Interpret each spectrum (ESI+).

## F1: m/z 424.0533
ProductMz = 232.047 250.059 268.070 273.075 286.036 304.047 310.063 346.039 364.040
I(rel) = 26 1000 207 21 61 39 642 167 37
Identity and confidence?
No annotation. tR 1.3 min.

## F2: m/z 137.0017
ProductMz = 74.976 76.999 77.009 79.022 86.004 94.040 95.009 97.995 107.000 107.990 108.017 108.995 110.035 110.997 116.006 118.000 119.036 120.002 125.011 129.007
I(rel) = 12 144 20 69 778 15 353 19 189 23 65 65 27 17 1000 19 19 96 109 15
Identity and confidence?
Unassigned. tR 1.5 min.

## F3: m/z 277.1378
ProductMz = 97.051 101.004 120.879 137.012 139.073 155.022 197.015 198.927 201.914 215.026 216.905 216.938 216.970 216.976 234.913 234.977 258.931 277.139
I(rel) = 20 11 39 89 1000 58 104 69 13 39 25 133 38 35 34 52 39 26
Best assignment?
No confident match or formula. tR 1.7 min.

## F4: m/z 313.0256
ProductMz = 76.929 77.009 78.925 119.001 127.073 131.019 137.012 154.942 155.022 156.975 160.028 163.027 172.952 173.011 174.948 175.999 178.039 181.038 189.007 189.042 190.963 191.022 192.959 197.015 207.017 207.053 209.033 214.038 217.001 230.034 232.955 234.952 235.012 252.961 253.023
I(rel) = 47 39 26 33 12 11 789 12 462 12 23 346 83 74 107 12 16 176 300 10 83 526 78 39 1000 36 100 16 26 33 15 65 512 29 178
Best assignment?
Not annotated. tR 1.5 min.

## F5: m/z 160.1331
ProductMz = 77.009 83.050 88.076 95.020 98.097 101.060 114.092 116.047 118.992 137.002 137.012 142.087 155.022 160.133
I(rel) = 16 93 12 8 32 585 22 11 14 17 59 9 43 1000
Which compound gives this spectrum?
Composition C8H18NO2+; not identified further. tR 1.2 min.
Candidates for C8H18NO2 [M]+, with the chance of each: (2-hydroxy-4-oxopentyl)-trimethylazanium, CC(=O)CC(O)C[N+](C)(C)C 46%; other 54%
Peak assignments: m/z 83.050 C5H7O+ loss of C3H11NO; m/z 98.097 C6H12N+ loss of C2H6O2; m/z 101.060 C5H9O2+ loss of C3H9N; m/z 160.133 C8H18NO2+ (precursor)

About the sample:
Study organism: Streptomyces
Acquired on: Q Exactive
This injection: extract: methanol
Title: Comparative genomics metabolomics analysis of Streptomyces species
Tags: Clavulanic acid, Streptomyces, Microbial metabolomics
